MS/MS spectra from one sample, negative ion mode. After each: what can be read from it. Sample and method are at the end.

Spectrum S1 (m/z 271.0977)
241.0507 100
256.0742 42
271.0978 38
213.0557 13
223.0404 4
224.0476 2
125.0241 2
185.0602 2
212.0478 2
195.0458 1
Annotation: Ion C16H15O4-, likely [M-H]- of C16H16O4; structure open. Energy setting: 27.5.
Fragment ions: 213.0557 C13H9O3- (C3H6O lost) | 241.0507 C14H9O4- (C2H6 lost) | 256.0742 C15H12O4-• | 271.0978 precursor

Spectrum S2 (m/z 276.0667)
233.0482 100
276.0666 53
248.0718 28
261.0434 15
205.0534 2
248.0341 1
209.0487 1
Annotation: Ion C17H10NO3-, likely [M-H]- of C17H11NO3; structure open. Energy setting: 27.5.
Chance of each structure for C17H11NO3 [M-H]-: 4-methoxy-5H-benzo[b]carbazole-6,11-dione, COc1cccc2c3c([nH]c12)C(=O)c1ccccc1C3=O 14% | 8-methoxy-11H-benzo[a]carbazole-1,4-dione, COc1ccc2[nH]c3c4c(ccc3c2c1)C(=O)C=CC4=O 9% | Cn1c(=O)c(O)c2c3c(cccc31)C(=O)c1ccccc1-2 7% | 9-methoxy-5H-indeno[1,2-c]quinoline-6,11-dione, COc1ccc2c(c1)C(=O)c1c-2c(=O)[nH]c2ccccc12 5% | other 65%
Fragment ions: 248.0718 C16H10NO2- (CO lost) | 276.0666 precursor

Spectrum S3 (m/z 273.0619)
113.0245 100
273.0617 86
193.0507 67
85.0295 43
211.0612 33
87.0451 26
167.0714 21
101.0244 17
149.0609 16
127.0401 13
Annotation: Ion C11H13O8-, likely [M-H]- of C11H14O8; structure open. Energy setting: 27.5.
Fragment ions: 85.0295 C4H5O2- (C7H8O6 lost) | 87.0451 C4H7O2- (C7H6O6 lost) | 101.0244 C4H5O3- (C7H8O5 lost) | 113.0245 C5H5O3- (C6H8O5 lost) | 127.0401 C6H7O3- (C5H6O5 lost) | 149.0609 C9H9O2- (C2H4O6 lost) | 167.0714 C9H11O3- (C2H2O5 lost) | 193.0507 C10H9O4- (CH4O4 lost) | 211.0612 C10H11O5- (CH2O3 lost) | 273.0617 precursor

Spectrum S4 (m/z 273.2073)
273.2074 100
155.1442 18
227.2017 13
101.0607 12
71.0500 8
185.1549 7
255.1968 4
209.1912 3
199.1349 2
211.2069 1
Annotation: Ion formula C15H29O4-; adduct and structure open. Likely class: Fatty Acyls. Energy setting: 27.5.
Fragment ions: 71.0500 C4H7O- | 101.0607 C5H9O2- (C10H20O2 lost) | 155.1442 C10H19O- (C5H10O3 lost) | 185.1549 C11H21O2- (C4H8O2 lost) | 199.1349 C11H19O3- (C4H10O lost) | 209.1912 C14H25O- (CH2O2 + H2O lost) | 211.2069 C14H27O- (CH2O3 lost) | 227.2017 C14H27O2- (CH2O2 lost) | 255.1968 C15H27O3- (H2O lost) | 273.2074 precursor

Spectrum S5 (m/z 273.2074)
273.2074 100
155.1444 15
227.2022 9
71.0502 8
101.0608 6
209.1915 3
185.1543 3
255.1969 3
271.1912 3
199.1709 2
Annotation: Ion formula C15H29O4-; adduct and structure open. Likely class: Fatty Acyls. Energy setting: 27.5.
Fragment ions: 71.0502 C4H7O- | 101.0608 C5H9O2- (C10H20O2 lost) | 155.1444 C10H19O- (C5H10O3 lost) | 185.1543 C11H21O2- (C4H8O2 lost) | 199.1709 C12H23O2- (C3H6O2 lost) | 209.1915 C14H25O- (CH2O2 + H2O lost) | 227.2022 C14H27O2- (CH2O2 lost) | 255.1969 C15H27O3- (H2O lost) | 273.2074 precursor

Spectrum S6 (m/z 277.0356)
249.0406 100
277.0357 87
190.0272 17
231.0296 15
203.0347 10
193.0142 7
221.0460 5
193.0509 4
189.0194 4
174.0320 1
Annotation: Ion formula C13H9O7-; adduct and structure open. Energy setting: 27.5.
Fragment ions: 190.0272 C10H6O4-• | 193.0142 C9H5O5- (C4H4O2 lost) | 193.0509 C10H9O4- (C3O3 lost) | 203.0347 C11H7O4- (C2H2O3 lost) | 221.0460 C11H9O5- (C2O2 lost) | 231.0296 C12H7O5- (CH2O2 lost) | 249.0406 C12H9O6- (CO lost) | 277.0357 precursor

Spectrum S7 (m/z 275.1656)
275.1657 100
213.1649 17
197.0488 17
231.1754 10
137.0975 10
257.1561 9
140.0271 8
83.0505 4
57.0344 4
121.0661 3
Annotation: Ion C17H23O3-, likely [M-H]- of C17H24O3; structure open. Energy setting: 27.5.
Chance of each structure for C17H24O3 [M-H]-: CC1=CC(C2C=CC(C=CC(=O)O)CC2)CC(C)C1O 20% | CC(C=CC12OC1(C)CC(O)CC2(C)C)=CC=CC=O 11% | CC(C=C=C1C(C)(C)CC(O)CC1(C)O)=CC=CC=O 9% | CCC=CCC=CCC1OC1=CCC=CCCC(=O)O 9% | CC(O)C=CC#CCC1CC1CC=CCCCC(=O)O 8% | other 43%
Fragment ions: 57.0344 C3H5O- | 83.0505 C5H7O- (C12H16O2 lost) | 121.0661 C8H9O- (C9H14O2 lost) | 137.0975 C9H13O- (C8H10O2 lost) | 213.1649 C16H21- (CH2O3 lost) | 231.1754 C16H23O- (CO2 lost) | 275.1657 precursor

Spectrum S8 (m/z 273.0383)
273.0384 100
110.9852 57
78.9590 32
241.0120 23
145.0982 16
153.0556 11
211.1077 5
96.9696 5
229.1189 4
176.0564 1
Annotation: Ion C7H14O9P-, likely [M-H]- of C7H15O9P; structure open. Energy setting: 27.5.
Chance of each structure for C7H15O9P [M-H]-: COP(=O)(O)OC1C(O)C(O)C(O)C(O)C1O 47% | COP(=O)(O)OC1OC(CO)C(O)C(O)C1O 13% | COP(=O)(O)OCC1OC(O)C(O)C(O)C1O 4% | other 36%
Fragment ions: 78.9590 O3P- (C7H14O6 lost) | 96.9696 H2O4P- (C7H12O5 lost) | 110.9852 CH4O4P- (C6H10O5 lost) | 241.0120 C6H10O8P- (CH4O lost) | 273.0384 precursor

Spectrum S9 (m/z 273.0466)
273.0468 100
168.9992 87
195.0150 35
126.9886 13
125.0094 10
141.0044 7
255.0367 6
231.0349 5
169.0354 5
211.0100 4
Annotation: Unknown. Energy setting: 27.5.

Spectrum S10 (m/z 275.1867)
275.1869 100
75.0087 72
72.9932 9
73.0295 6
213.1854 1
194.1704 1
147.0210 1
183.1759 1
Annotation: Ion C14H27O5-, likely [M-H]- of C14H28O5; structure open. Likely class: Fatty Acyls. Energy setting: 27.5.
Chance of each structure for C14H28O5 [M-H]-: CCCCCCCCCC(O)CC(O)C(O)C(=O)O (in silico) 15% | other 85%
Fragment ions: 72.9932 C2HO3- | 73.0295 C3H5O2- | 75.0087 C2H3O3- | 275.1869 precursor

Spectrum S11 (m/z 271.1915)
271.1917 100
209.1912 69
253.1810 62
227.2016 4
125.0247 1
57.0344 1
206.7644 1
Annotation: Ion C15H27O4-, likely [M-H]- of C15H28O4; structure open. Likely class: Fatty Acyls. Energy setting: 27.5.
Chance of each structure for C15H28O4 [M-H]-: Pentadecanedioic acid, O=C(O)CCCCCCCCCCCCCC(=O)O 46% | 2,6,10-trimethyldodecanedioic acid, CC(CCCC(C)CC(=O)O)CCCC(C)C(=O)O 4% | other 50%
Fragment ions: 209.1912 C14H25O- (CH2O3 lost) | 227.2016 C14H27O2- (CO2 lost) | 253.1810 C15H25O3- (H2O lost) | 271.1917 precursor

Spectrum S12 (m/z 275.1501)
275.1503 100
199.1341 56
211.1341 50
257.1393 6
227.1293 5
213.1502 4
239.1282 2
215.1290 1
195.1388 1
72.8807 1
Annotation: Ion C13H23O6-, likely [M-H]- of C13H24O6; structure open. Energy setting: 27.5.
Chance of each structure for C13H24O6 [M-H]-: O=C(O)CCCCCCCCCC(O)C(O)C(=O)O (in silico) 20% | other 80%
Fragment ions: 199.1341 C11H19O3- (C2H4O3 lost) | 211.1341 C12H19O3- (CH2O2 + H2O lost) | 213.1502 C12H21O3- (CH2O3 lost) | 227.1293 C12H19O4- (CH4O2 lost) | 257.1393 C13H21O5- (H2O lost) | 275.1503 precursor

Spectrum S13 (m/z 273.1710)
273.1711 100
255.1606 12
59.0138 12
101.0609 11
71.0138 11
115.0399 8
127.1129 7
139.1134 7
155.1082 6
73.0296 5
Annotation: Ion formula C14H25O5-; adduct and structure open. Energy setting: 27.5.
Fragment ions: 59.0138 C2H3O2- | 71.0138 C3H3O2- | 73.0296 C3H5O2- | 101.0609 C5H9O2- (C9H16O3 lost) | 115.0399 C5H7O3- (C9H18O2 lost) | 127.1129 C8H15O- (C6H10O4 lost) | 139.1134 C9H15O- (C5H10O4 lost) | 155.1082 C9H15O2- (C5H10O3 lost) | 255.1606 C14H23O4- (H2O lost) | 273.1711 precursor

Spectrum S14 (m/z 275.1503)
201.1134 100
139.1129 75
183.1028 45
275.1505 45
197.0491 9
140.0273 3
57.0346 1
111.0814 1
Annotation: Ion formula C13H23O6-; adduct and structure open. Energy setting: 27.5.
Fragment ions: 139.1129 C9H15O- (C4H8O5 lost) | 183.1028 C10H15O3- (C3H8O3 lost) | 201.1134 C10H17O4- (C3H6O2 lost) | 275.1505 precursor

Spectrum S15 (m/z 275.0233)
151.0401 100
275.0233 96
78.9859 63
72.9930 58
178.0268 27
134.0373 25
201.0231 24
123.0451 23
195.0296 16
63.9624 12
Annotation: Ion C10H11O7S-, likely [M-H]- of C10H12O7S; structure open. Likely class: Phenylpropanoic acids. Energy setting: 27.5.
Fragment ions: 72.9930 C2HO3- | 78.9859 CH3O2S- (C9H8O5 lost) | 123.0451 C7H7O2- (C3H4O5S lost) | 134.0373 C8H6O2-• | 151.0401 C8H7O3- (C2H4O4S lost) | 178.0268 C9H6O4-• | 195.0296 C9H7O5- (CH4O2S lost) | 201.0231 C8H9O4S- (C2H2O3 lost) | 275.0233 precursor

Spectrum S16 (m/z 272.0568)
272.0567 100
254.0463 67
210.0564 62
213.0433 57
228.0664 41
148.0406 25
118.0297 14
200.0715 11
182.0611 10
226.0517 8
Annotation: Ion formula C14H10NO5-; adduct and structure open. Energy setting: 27.5.
Fragment ions: 118.0297 C7H4NO- (C7H6O4 lost) | 148.0406 C8H6NO2- (C6H4O3 lost) | 182.0611 C12H8NO- (C2H2O4 lost) | 200.0715 C12H10NO2- (C2O3 lost) | 210.0564 C13H8NO2- (CH2O3 lost) | 213.0433 C12H7NO3-• | 226.0517 C13H8NO3- (CH2O2 lost) | 228.0664 C13H10NO3- (CO2 lost) | 254.0463 C14H8NO4- (H2O lost) | 272.0567 precursor

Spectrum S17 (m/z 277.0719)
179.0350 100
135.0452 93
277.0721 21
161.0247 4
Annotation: Ion C14H13O6-, likely [M-H]- of C14H14O6; structure open. Likely class: Cinnamic acids and derivatives. Energy setting: 27.5.
Fragment ions: 135.0452 C8H7O2- (C6H6O4 lost) | 161.0247 C9H5O3- (C5H8O3 lost) | 179.0350 C9H7O4- (C5H6O2 lost) | 277.0721 precursor

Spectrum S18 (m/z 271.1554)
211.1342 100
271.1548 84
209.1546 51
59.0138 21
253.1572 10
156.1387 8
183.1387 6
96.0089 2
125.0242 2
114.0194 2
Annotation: Ion formula C14H23O5-; adduct and structure open. Energy setting: 27.5.
Fragment ions: 59.0138 C2H3O2- | 183.1387 C11H19O2- (C3H4O3 lost) | 209.1546 C13H21O2- (CH2O3 lost) | 211.1342 C12H19O3- (C2H4O2 lost) | 271.1548 precursor

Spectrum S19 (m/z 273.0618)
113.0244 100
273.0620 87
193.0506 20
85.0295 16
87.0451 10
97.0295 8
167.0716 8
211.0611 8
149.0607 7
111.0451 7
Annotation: Ion C11H13O8-, likely [M-H]- of C11H14O8; structure open. Energy setting: 27.5.
Fragment ions: 85.0295 C4H5O2- (C7H8O6 lost) | 87.0451 C4H7O2- (C7H6O6 lost) | 97.0295 C5H5O2- (C6H8O6 lost) | 111.0451 C6H7O2- (C5H6O6 lost) | 113.0244 C5H5O3- (C6H8O5 lost) | 149.0607 C9H9O2- (C2H4O6 lost) | 167.0716 C9H11O3- (C2H2O5 lost) | 193.0506 C10H9O4- (CH4O4 lost) | 211.0611 C10H11O5- (CH2O3 lost) | 273.0620 precursor

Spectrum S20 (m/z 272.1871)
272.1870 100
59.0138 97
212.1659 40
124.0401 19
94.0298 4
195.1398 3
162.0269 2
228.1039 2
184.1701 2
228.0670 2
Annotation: Ion formula C14H26NO4-; adduct and structure open. Energy setting: 27.5.
Fragment ions: 59.0138 C2H3O2- | 124.0401 C6H6NO2- (C8H20O2 lost) | 212.1659 C12H22NO2- (C2H4O2 lost) | 272.1870 precursor

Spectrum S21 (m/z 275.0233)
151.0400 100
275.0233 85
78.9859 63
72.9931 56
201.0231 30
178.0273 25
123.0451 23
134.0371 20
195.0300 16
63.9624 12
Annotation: Ion C10H11O7S-, likely [M-H]- of C10H12O7S; structure open. Likely class: Phenylpropanoic acids. Energy setting: 27.5.
Fragment ions: 72.9931 C2HO3- | 78.9859 CH3O2S- (C9H8O5 lost) | 123.0451 C7H7O2- (C3H4O5S lost) | 134.0371 C8H6O2-• | 151.0400 C8H7O3- (C2H4O4S lost) | 178.0273 C9H6O4-• | 195.0300 C9H7O5- (CH4O2S lost) | 201.0231 C8H9O4S- (C2H2O3 lost) | 275.0233 precursor

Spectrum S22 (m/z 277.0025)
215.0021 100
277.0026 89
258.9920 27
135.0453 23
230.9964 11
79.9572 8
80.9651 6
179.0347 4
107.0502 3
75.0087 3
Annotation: Ion formula C9H9O8S-; adduct and structure open. Likely class: Phenylpropanoic acids. Energy setting: 27.5.
Fragment ions: 80.9651 HO3S- (C9H8O5 lost) | 135.0453 C8H7O2- (CH2O6S lost) | 215.0021 C8H7O5S- (CH2O3 lost) | 230.9964 C8H7O6S- (CH2O2 lost) | 258.9920 C9H7O7S- (H2O lost) | 277.0026 precursor

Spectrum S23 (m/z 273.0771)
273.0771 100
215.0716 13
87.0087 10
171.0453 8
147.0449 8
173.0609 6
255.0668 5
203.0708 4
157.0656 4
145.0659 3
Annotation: Ion formula C15H13O5-; adduct and structure open. Energy setting: 27.5.
Fragment ions: 87.0087 C3H3O3- (C12H10O2 lost) | 145.0659 C10H9O- (C5H4O4 lost) | 147.0449 C9H7O2- (C6H6O3 lost) | 157.0656 C11H9O- (C4H4O4 lost) | 171.0453 C11H7O2- (C4H6O3 lost) | 173.0609 C11H9O2- (C4H4O3 lost) | 203.0708 C12H11O3- (C3H2O2 lost) | 215.0716 C13H11O3- (C2H2O2 lost) | 255.0668 C15H11O4- (H2O lost) | 273.0771 precursor

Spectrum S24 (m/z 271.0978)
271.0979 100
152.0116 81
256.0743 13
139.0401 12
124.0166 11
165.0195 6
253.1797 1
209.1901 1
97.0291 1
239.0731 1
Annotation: [M-H]- of C16H16O4. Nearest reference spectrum 2',6'-dihydroxy-4'-methoxydihydrochalcone, COc1cc(O)c(C(=O)CCc2ccccc2)c(O)c1; the fit is partial, so an isomer is as likely. Belongs to Linear 1,3-diarylpropanoids. Energy setting: 27.5.
Fragment ions: 97.0291 C5H5O2- (C11H10O2 lost) | 124.0166 C6H4O3-• | 139.0401 C7H7O3- (C9H8O lost) | 152.0116 C7H4O4-• | 165.0195 C8H5O4- (C8H10 lost) | 256.0743 C15H12O4-• | 271.0979 precursor

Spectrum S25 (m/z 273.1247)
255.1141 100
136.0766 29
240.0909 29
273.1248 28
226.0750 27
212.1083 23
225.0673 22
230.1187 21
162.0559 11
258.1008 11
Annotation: Ion C15H17N2O3-, likely [M-H]- of C15H18N2O3; structure open. Energy setting: 27.5.
Fragment ions: 136.0766 C8H10NO- (C7H7NO2 lost) | 162.0559 C9H8NO2- (C6H9NO lost) | 212.1083 C14H14NO- (CH3NO2 lost) | 225.0673 C13H9N2O2- (C2H8O lost) | 226.0750 C13H10N2O2-• | 230.1187 C14H16NO2- (HNCO lost) | 240.0909 C14H12N2O2-• | 255.1141 C15H15N2O2- (H2O lost) | 258.1008 C14H14N2O3-• | 273.1248 precursor

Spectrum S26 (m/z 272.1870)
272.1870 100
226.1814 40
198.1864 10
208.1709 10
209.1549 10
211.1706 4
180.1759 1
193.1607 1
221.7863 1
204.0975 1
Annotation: Ion formula C14H26NO4-; adduct and structure open. Energy setting: 27.5.
Fragment ions: 198.1864 C12H24NO- (C2H2O3 lost) | 208.1709 C13H22NO- (CH2O2 + H2O lost) | 209.1549 C13H21O2- (CH5NO2 lost) | 211.1706 C13H23O2- (CH3NO2 lost) | 226.1814 C13H24NO2- (CH2O2 lost) | 272.1870 precursor

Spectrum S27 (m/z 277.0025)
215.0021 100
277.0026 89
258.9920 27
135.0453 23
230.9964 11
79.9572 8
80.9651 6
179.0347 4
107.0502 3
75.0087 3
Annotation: Ion formula C9H9O8S-; adduct and structure open. Likely class: Phenylpropanoic acids. Energy setting: 27.5.
Fragment ions: 80.9651 HO3S- (C9H8O5 lost) | 135.0453 C8H7O2- (CH2O6S lost) | 215.0021 C8H7O5S- (CH2O3 lost) | 230.9964 C8H7O6S- (CH2O2 lost) | 258.9920 C9H7O7S- (H2O lost) | 277.0026 precursor

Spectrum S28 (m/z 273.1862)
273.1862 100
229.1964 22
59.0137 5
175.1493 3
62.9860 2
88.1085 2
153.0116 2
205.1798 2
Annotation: Ion C18H25O2-, likely [M-H]- of C18H26O2; structure open. Energy setting: 27.5.
Fragment ions: 59.0137 C2H3O2- | 175.1493 C13H19- (C5H6O2 lost) | 229.1964 C17H25- (CO2 lost) | 273.1862 precursor

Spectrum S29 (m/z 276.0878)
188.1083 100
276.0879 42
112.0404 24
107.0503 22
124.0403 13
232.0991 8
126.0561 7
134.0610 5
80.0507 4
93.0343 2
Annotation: Ion C14H14NO5-, likely [M-H]- of C14H15NO5; structure open. Likely class: Carboxylic acids and derivatives. Energy setting: 27.5.
Chance of each structure for C14H15NO5 [M-H]-: CC1=C(NC(Cc2ccc(O)cc2)C(=O)O)COC1=O (in silico) 8% | CC1CC(=O)N(C(Cc2ccc(O)cc2)C(=O)O)C1=O 5% | other 87%
Fragment ions: 80.0507 C5H6N- (C9H8O5 lost) | 107.0503 C7H7O- (C7H7NO4 lost) | 112.0404 C5H6NO2- (C9H8O3 lost) | 124.0403 C6H6NO2- (C8H8O3 lost) | 126.0561 C6H8NO2- (C8H6O3 lost) | 134.0610 C8H8NO- (C6H6O4 lost) | 188.1083 C12H14NO- (C2O4 lost) | 232.0991 C13H14NO3- (CO2 lost) | 276.0879 precursor

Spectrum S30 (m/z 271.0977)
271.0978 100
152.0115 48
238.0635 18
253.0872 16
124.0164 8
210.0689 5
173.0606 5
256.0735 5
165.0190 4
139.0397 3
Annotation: C16H16O4, seen as [M-H]-. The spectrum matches 2',6'-dihydroxy-4'-methoxydihydrochalcone, COc1cc(O)c(C(=O)CCc2ccccc2)c(O)c1 (MSI level 2). (Linear 1,3-diarylpropanoids). Energy setting: 27.5.
Fragment ions: 124.0164 C6H4O3-• | 139.0397 C7H7O3- from *c1c(O)cc(OC)cc1O | 152.0115 C7H4O4-• | 165.0190 C8H5O4- from *C(=O)c1c(O)cc(OC)cc1O | 173.0606 C11H9O2- (C5H6O2 lost) | 210.0689 C14H10O2-• | 238.0635 C15H10O3-• | 253.0872 C16H13O3- (H2O lost) | 271.0978 precursor

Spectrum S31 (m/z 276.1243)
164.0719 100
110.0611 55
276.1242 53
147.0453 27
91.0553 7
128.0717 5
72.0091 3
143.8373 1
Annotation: Ion C15H18NO4-, likely [M-H]- of C15H19NO4; structure open. Energy setting: 27.5.
Chance of each structure for C15H19NO4 [M-H]-: 2-(5-oxohexanoylamino)-3-phenylpropanoic acid, CC(=O)CCCC(=O)NC(Cc1ccccc1)C(=O)O 46% | 2-(oxane-3-carbonylamino)-3-phenylpropanoic acid, O=C(NC(Cc1ccccc1)C(=O)O)C1CCCOC1 7% | other 47%
Fragment ions: 91.0553 C7H7- (C8H11NO4 lost) | 110.0611 C6H8NO- (C9H10O3 lost) | 128.0717 C6H10NO2- (C9H8O2 lost) | 147.0453 C9H7O2- (C6H11NO2 lost) | 164.0719 C9H10NO2- (C6H8O2 lost) | 276.1242 precursor

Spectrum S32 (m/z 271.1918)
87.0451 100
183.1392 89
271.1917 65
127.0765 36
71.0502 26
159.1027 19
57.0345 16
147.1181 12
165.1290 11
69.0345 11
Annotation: Ion formula C15H27O4-; adduct and structure open. Likely class: Prenol lipids. Energy setting: 27.5.
Fragment ions: 57.0345 C3H5O- | 69.0345 C4H5O- | 71.0502 C4H7O- | 87.0451 C4H7O2- (C11H20O2 lost) | 127.0765 C7H11O2- (C8H16O2 lost) | 147.1181 C11H15- (C4H12O4 lost) | 159.1027 C8H15O3- (C7H12O lost) | 165.1290 C11H17O- (C4H10O3 lost) | 183.1392 C11H19O2- (C4H8O2 lost) | 271.1917 precursor

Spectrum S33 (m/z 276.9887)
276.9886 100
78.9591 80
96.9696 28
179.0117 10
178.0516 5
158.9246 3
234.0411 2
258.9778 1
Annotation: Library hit: 3-Methyl-1,2,3,4-tetrahydroxybutane-1,3-cyclic bisphosphate; C5H12O9P2; [M-H]-; CC1(CO)OP(=O)(O)OP(=O)(O)OCC1O. Class: Organic oxygen compounds / Organic oxoanionic compounds. Energy setting: 27.5.
Fragment ions: 78.9591 O3P- metaphosphate | 96.9696 H2O4P- dihydrogen phosphate | 158.9246 HO6P2- (C5H10O3 lost) | 179.0117 C5H8O5P- (H3PO4 lost) | 258.9778 C5H9O8P2- (H2O lost) | 276.9886 precursor

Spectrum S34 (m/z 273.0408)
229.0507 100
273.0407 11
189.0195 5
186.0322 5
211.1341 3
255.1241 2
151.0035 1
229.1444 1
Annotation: Ion C14H9O6-, likely [M-H]- of C14H10O6; structure open. Energy setting: 27.5.
Fragment ions: 229.0507 C13H9O4- (CO2 lost) | 273.0407 precursor

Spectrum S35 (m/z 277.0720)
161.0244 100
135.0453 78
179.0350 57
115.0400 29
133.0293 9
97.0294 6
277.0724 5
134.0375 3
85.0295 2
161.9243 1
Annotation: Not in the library, but it fragments like Dattelic acid (O=C(C=Cc1ccc(O)c(O)c1)OC1CC(C(=O)O)=CC(O)C1O) offset by -58.0055 = -C2H2O2. Ion C14H13O6-, neutral C14H14O6. The link is tentative. Energy setting: 27.5.
Fragment ions: 97.0294 C5H5O2- (C9H8O4 lost) | 115.0400 C5H7O3- (C9H6O3 lost) | 133.0293 C8H5O2- (C6H8O4 lost) | 135.0453 C8H7O2- (C6H6O4 lost) | 161.0244 C9H5O3- (C5H8O3 lost) | 179.0350 C9H7O4- (C5H6O2 lost) | 277.0724 precursor

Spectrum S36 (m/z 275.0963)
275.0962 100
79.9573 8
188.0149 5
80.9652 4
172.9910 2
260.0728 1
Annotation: Ion C12H19O5S-, likely [M-H]- of C12H20O5S; structure open. Energy setting: 27.5.
Fragment ions: 80.9652 HO3S- (C12H18O2 lost) | 172.9910 C6H5O4S- (C6H14O lost) | 188.0149 C7H8O4S-• | 260.0728 C11H16O5S-• | 275.0962 precursor

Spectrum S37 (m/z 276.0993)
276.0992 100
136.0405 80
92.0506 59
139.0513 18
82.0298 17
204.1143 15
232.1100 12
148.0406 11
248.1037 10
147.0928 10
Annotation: Ion formula C13H14N3O4-; adduct and structure open. Energy setting: 27.5.
Fragment ions: 82.0298 C4H4NO- (C9H10N2O3 lost) | 92.0506 C6H6N- (C7H8N2O4 lost) | 136.0405 C7H6NO2- (C6H8N2O2 lost) | 139.0513 C6H7N2O2- (C7H7NO2 lost) | 147.0928 C9H11N2- (C4H3NO4 lost) | 148.0406 C8H6NO2- (C5H8N2O2 lost) | 204.1143 C11H14N3O- (C2O3 lost) | 232.1100 C12H14N3O2- (CO2 lost) | 248.1037 C12H14N3O3- (CO lost) | 276.0992 precursor

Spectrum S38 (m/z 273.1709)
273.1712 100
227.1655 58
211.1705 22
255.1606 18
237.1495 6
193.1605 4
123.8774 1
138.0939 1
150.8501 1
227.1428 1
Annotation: Ion formula C14H25O5-; adduct and structure open. Likely class: Fatty Acyls. Energy setting: 27.5.
Fragment ions: 193.1605 C13H21O- (CH4O4 lost) | 211.1705 C13H23O2- (CH2O3 lost) | 227.1655 C13H23O3- (CH2O2 lost) | 237.1495 C14H21O3- (2 H2O lost) | 255.1606 C14H23O4- (H2O lost) | 273.1712 precursor

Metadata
Study organism: Coptis chinensis
Mass spectrometer: Q Exactive
Project: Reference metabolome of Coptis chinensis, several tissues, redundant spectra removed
